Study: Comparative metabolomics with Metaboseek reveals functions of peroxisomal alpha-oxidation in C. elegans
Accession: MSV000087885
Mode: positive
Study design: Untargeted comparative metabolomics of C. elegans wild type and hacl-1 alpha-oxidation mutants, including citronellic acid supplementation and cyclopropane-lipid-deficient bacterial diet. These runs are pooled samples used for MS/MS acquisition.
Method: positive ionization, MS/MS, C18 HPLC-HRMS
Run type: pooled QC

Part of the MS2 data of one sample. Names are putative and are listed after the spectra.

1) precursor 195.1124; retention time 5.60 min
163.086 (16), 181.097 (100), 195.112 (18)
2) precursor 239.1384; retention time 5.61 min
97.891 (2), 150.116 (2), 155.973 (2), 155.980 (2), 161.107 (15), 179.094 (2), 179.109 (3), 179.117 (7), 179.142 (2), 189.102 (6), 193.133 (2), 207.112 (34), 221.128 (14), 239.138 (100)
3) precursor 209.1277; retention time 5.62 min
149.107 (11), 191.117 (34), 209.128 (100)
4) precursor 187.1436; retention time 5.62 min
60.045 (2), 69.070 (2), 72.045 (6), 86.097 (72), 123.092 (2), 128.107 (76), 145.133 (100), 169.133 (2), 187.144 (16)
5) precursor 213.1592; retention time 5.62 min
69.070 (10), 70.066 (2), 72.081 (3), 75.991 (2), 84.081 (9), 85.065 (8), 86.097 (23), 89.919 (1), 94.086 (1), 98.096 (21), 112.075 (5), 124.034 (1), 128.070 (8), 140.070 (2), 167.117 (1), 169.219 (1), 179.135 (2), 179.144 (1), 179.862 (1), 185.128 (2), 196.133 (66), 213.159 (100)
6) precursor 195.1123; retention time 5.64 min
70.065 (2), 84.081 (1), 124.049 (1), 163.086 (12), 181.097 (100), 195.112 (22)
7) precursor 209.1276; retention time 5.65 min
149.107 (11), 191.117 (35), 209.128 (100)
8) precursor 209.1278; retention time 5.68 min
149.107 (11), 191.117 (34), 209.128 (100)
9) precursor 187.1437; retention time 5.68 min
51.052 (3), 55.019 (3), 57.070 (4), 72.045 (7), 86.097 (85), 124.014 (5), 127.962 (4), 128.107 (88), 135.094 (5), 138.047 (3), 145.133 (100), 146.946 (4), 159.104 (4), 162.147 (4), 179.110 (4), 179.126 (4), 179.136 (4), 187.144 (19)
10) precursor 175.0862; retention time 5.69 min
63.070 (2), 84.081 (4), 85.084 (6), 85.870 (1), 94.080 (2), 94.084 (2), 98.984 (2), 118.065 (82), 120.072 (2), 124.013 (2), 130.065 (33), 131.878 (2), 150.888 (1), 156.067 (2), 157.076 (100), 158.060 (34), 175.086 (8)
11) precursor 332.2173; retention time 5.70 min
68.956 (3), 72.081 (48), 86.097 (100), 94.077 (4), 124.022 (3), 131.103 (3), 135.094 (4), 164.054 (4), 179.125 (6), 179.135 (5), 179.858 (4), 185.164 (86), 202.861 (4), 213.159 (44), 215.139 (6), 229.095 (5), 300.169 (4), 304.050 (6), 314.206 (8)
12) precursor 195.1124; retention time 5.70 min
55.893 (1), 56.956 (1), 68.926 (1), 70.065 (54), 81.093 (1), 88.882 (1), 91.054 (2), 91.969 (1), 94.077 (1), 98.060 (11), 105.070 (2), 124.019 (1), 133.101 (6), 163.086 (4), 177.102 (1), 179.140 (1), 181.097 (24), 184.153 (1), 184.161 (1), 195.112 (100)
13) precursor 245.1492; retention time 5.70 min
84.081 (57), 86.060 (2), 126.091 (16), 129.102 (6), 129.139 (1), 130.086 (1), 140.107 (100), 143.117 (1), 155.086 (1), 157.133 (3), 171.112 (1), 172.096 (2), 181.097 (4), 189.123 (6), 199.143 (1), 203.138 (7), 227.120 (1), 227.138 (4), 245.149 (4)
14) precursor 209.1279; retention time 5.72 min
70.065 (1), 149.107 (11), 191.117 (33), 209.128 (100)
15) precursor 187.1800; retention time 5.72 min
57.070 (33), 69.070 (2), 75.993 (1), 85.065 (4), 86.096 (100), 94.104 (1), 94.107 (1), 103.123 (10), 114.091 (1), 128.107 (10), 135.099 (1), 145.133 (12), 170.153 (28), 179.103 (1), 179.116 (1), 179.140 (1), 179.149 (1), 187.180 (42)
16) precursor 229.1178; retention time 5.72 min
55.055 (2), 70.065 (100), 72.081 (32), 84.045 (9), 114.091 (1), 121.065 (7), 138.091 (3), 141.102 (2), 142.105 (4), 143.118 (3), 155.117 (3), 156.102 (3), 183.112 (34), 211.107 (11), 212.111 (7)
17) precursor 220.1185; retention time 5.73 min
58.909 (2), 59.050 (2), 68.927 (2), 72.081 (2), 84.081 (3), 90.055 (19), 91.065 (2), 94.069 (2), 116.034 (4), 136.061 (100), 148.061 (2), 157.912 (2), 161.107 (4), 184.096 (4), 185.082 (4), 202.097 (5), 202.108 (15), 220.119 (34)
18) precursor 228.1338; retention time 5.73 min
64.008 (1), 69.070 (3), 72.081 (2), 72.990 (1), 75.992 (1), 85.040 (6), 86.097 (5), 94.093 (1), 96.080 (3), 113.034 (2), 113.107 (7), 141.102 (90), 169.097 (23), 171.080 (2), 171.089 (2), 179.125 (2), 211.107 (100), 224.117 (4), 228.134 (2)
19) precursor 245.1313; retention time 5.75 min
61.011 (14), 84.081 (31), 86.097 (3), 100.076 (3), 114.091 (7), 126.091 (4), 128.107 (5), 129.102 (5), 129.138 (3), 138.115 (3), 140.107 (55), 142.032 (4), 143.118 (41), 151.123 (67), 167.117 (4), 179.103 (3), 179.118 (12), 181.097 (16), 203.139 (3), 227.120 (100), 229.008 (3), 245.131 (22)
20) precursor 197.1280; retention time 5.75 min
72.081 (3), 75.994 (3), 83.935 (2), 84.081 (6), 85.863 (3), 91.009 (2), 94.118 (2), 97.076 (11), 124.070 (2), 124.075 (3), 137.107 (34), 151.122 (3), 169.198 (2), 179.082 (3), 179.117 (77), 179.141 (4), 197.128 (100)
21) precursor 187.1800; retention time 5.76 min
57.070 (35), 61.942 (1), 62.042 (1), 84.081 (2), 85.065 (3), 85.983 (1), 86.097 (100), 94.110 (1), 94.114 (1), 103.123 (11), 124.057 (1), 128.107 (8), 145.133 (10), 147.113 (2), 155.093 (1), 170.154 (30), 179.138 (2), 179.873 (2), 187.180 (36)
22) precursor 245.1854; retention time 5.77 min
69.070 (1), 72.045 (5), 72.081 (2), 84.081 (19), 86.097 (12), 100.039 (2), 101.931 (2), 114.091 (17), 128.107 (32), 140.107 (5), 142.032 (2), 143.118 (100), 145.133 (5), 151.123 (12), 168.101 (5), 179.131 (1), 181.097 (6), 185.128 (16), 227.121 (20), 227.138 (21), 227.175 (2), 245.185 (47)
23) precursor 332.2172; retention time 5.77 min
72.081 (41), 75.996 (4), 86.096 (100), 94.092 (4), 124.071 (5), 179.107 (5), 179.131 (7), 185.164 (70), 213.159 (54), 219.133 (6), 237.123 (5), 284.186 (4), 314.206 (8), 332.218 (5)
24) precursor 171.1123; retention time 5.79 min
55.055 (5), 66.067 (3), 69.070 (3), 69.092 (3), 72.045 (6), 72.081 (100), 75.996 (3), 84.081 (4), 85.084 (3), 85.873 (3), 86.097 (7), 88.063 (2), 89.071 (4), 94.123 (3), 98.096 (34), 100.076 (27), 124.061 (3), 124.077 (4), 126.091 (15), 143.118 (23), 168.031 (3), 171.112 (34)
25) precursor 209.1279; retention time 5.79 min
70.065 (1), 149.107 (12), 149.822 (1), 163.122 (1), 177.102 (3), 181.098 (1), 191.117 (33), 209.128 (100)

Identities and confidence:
1 (195.1124): C10H15N2O2+; most likely C10H14N2O2 as [M+H]+. No structure assigned. (p = 0.95).
Assigned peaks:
  163.086 = C9H11N2O+
  181.097 = C9H13N2O2+
  195.112 = precursor
2 (239.1384): C12H19N2O3+; most likely C12H18N2O3 as [M+H]+. No structure assigned. (p = 0.88).
Assigned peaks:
  161.107 = C10H13N2+
  179.117 = C10H15N2O+
  189.102 = C11H13N2O+
  193.133 = C11H17N2O+
  207.112 = C11H15N2O2+
  221.128 = C12H17N2O2+
  239.138 = precursor
3 (209.1277): Composition C11H17N2O2+; not identified further. (p = 1.00).
Assigned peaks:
  149.107 = C9H13N2+
  191.117 = C11H15N2O+
  209.128 = precursor
4 (187.1436): C9H18N2O2, seen as [M+H]+. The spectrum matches N-(5-acetamidopentyl)acetamide, CC(=O)NCCCCCNC(C)=O (MSI level 2).
Assigned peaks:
  60.045 = C2H6NO+
  69.070 = C5H9+
  72.045 = C3H6NO+
  86.097 = C5H12N+
  128.107 = C7H14NO+ from *CCCCCNC(C)=O
  145.133 = C7H17N2O+
  169.133 = C9H17N2O+
  187.144 = precursor
5 (213.1592): Composition C11H21N2O2+; not identified further.
Assigned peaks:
  69.070 = C5H9+
  72.081 = C4H10N+
  84.081 = C5H10N+
  85.065 = C5H9O+
  86.097 = C5H12N+
  98.096 = C6H12N+
  112.075 = C6H10NO+
  128.070 = C6H10NO2+
  196.133 = C11H18NO2+
  213.159 = precursor
6 (195.1123): C10H15N2O2+; most likely C10H14N2O2 as [M+H]+. No structure assigned.
Assigned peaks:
  163.086 = C9H11N2O+
  181.097 = C9H13N2O2+
  195.112 = precursor
7 (209.1276): Composition C11H17N2O2+; not identified further.
Assigned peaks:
  149.107 = C9H13N2+
  191.117 = C11H15N2O+
  209.128 = precursor
8 (209.1278): Composition C11H17N2O2+; not identified further. (p = 1.00).
Assigned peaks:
  149.107 = C9H13N2+
  191.117 = C11H15N2O+
  209.128 = precursor
9 (187.1437): Best structure, with high confidence: N-(5-acetamidopentyl)acetamide, CC(=O)NCCCCCNC(C)=O (C9H18N2O2, [M+H]+). (p = 0.98).
Assigned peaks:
  72.045 = C3H6NO+
  86.097 = C5H12N+
  128.107 = C7H14NO+ from *CCCCCNC(C)=O
  145.133 = C7H17N2O+
  187.144 = precursor
Candidates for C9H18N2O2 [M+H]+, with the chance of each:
  0.98 N-(5-acetamidopentyl)acetamide, CC(=O)NCCCCCNC(C)=O
  0.02 not listed
10 (175.0862): Composition C10H11N2O+; not identified further. Possibly formed in the source. (p = 1.00).
Assigned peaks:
  118.065 = C8H8N+
  130.065 = C9H8N+
  157.076 = C10H9N2+
  158.060 = C10H8NO+
  175.086 = precursor
11 (332.2173): C15H30N3O5+; most likely C15H29N3O5 as [M+H]+. No structure assigned.
Assigned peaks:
  72.081 = C4H10N+
  86.097 = C5H12N+
  185.164 = C10H21N2O+
  213.159 = C11H21N2O2+
  215.139 = C10H19N2O3+
  314.206 = C15H28N3O4+
Candidates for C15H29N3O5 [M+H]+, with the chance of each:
  0.09 Leu-Val-Thr, CC(C)CC(N)C(=O)NC(C(=O)NC(C(=O)O)C(C)O)C(C)C
  0.03 Ile-Val-Thr, CCC(C)C(N)C(=O)NC(C(=O)NC(C(=O)O)C(C)O)C(C)C
  0.88 not listed
12 (195.1124): Composition C10H15N2O2+; not identified further.
Assigned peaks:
  70.065 = C4H8N+
  98.060 = C5H8NO+
  163.086 = C9H11N2O+
  181.097 = C9H13N2O2+
  195.112 = precursor
13 (245.1492): C11H21N2O4+; most likely C11H20N2O4 as [M+H]+. No structure assigned. (p = 0.99).
Assigned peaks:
  84.081 = C5H10N+
  126.091 = C7H12NO+
  129.102 = C6H13N2O+
  140.107 = C8H14NO+
  181.097 = C9H13N2O2+
  189.123 = C8H17N2O3+
  203.138 = C9H19N2O3+
  227.138 = C11H19N2O3+
  245.149 = precursor
Candidates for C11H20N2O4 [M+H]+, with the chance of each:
  0.22 2-acetamido-6-(propanoylamino)hexanoic acid, CCC(=O)NCCCCC(NC(C)=O)C(=O)O (in silico)
  0.78 not listed
14 (209.1279): Composition C11H17N2O2+; not identified further.
Assigned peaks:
  149.107 = C9H13N2+
  191.117 = C11H15N2O+
  209.128 = precursor
15 (187.1800): C10H23N2O+; most likely C10H22N2O as [M+H]+. No structure assigned.
Assigned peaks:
  57.070 = C4H9+
  86.096 = C5H12N+
  103.123 = C5H15N2+
  128.107 = C7H14NO+
  145.133 = C7H17N2O+
  170.153 = C10H20NO+
  187.180 = precursor
Candidates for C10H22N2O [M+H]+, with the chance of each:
  0.06 C5:0 Cadaverine, CCCCC(=O)NCCCCCN (in silico)
  0.05 N-(5-aminopentyl)-3-methylbutanamide, CC(C)CC(=O)NCCCCCN (in silico)
  0.89 not listed
16 (229.1178): C10H17N2O4+; most likely C10H16N2O4 as [M+H]+. No structure assigned. (p = 0.92).
Assigned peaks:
  70.065 = C4H8N+
  72.081 = C4H10N+
  84.045 = C4H6NO+
  121.065 = C8H9O+
  183.112 = C9H15N2O2+
  211.107 = C10H15N2O3+
17 (220.1185): Best structure, with high confidence: Zeatin, CC(=CCNc1nc[nH]c2ncnc1-2)CO (C10H13N5O, [M+H]+).
Assigned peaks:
  136.061 = C5H6N5+ protonated adenine
  185.082 = C10H9N4+
  202.108 = C10H12N5+
  220.119 = precursor
Candidates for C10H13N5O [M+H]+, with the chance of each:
  0.92 Zeatin, CC(=CCNc1nc[nH]c2ncnc1-2)CO
  0.08 not listed
18 (228.1338): C10H18N3O3+; most likely C10H17N3O3 as [M+H]+. No structure assigned. (p = 0.90).
Assigned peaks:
  85.040 = C3H5N2O+
  86.097 = C5H12N+
  113.107 = C6H13N2+
  141.102 = C7H13N2O+
  169.097 = C8H13N2O2+
  211.107 = C10H15N2O3+
  228.134 = precursor
Candidates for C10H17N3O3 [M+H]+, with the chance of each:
  0.39 Cordycedipeptide A, CCC(C)C1NC(=O)C(CC(N)=O)NC1=O
  0.20 CC(C)CC1NC(=O)C(CC(N)=O)NC1=O
  0.41 not listed
19 (245.1313): Best ion formula, uncertain: C11H21N2O2S+.
Assigned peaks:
  61.011 = C2H5S+
  84.081 = C5H10N+
  114.091 = C6H12NO+
  128.107 = C7H14NO+
  129.102 = C6H13N2O+
  140.107 = C8H14NO+
  143.118 = C7H15N2O+
  151.123 = C9H15N2+
  179.118 = C10H15N2O+
  181.097 = C9H13N2O2+
  227.120 = C11H19N2OS+
  245.131 = precursor
20 (197.1280): Composition C10H17N2O2+; not identified further. (p = 1.00).
Assigned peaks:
  72.081 = C4H10N+
  84.081 = C5H10N+
  97.076 = C5H9N2+
  137.107 = C8H13N2+
  179.117 = C10H15N2O+
  197.128 = precursor
21 (187.1800): C10H23N2O+; most likely C10H22N2O as [M+H]+. No structure assigned. (p = 0.96).
Assigned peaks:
  57.070 = C4H9+
  86.097 = C5H12N+
  103.123 = C5H15N2+
  128.107 = C7H14NO+
  145.133 = C7H17N2O+
  170.154 = C10H20NO+
  187.180 = precursor
Candidates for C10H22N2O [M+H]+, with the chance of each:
  0.06 C5:0 Cadaverine, CCCCC(=O)NCCCCCN (in silico)
  0.05 N-(5-aminopentyl)-3-methylbutanamide, CC(C)CC(=O)NCCCCCN (in silico)
  0.89 not listed
22 (245.1854): Composition C12H25N2O3+; not identified further. (p = 0.99).
Assigned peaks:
  72.045 = C3H6NO+
  84.081 = C5H10N+
  86.097 = C5H12N+
  114.091 = C6H12NO+
  128.107 = C7H14NO+
  140.107 = C8H14NO+
  143.118 = C7H15N2O+
  145.133 = C7H17N2O+
  151.123 = C9H15N2+
  168.101 = C9H14NO2+
  185.128 = C9H17N2O2+
  245.185 = precursor
23 (332.2172): C15H30N3O5+; most likely C15H29N3O5 as [M+H]+. No structure assigned. (p = 0.96).
Assigned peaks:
  72.081 = C4H10N+
  86.096 = C5H12N+
  179.107 = C11H15O2+
  185.164 = C10H21N2O+
  213.159 = C11H21N2O2+
  219.133 = C9H19N2O4+
  237.123 = C12H17N2O3+
  314.206 = C15H28N3O4+
  332.218 = precursor
Candidates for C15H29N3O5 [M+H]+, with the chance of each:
  0.09 Leu-Val-Thr, CC(C)CC(N)C(=O)NC(C(=O)NC(C(=O)O)C(C)O)C(C)C
  0.03 Ile-Val-Thr, CCC(C)C(N)C(=O)NC(C(=O)NC(C(=O)O)C(C)O)C(C)C
  0.88 not listed
24 (171.1123): Composition C8H15N2O2+; not identified further. (p = 1.00).
Assigned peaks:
  55.055 = C4H7+
  72.045 = C3H6NO+
  72.081 = C4H10N+
  86.097 = C5H12N+
  89.071 = C3H9N2O+
  98.096 = C6H12N+
  100.076 = C5H10NO+
  126.091 = C7H12NO+
  143.118 = C7H15N2O+
  171.112 = precursor
25 (209.1279): Composition C11H17N2O2+; not identified further.
Assigned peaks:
  149.107 = C9H13N2+
  177.102 = C10H13N2O+
  191.117 = C11H15N2O+
  209.128 = precursor
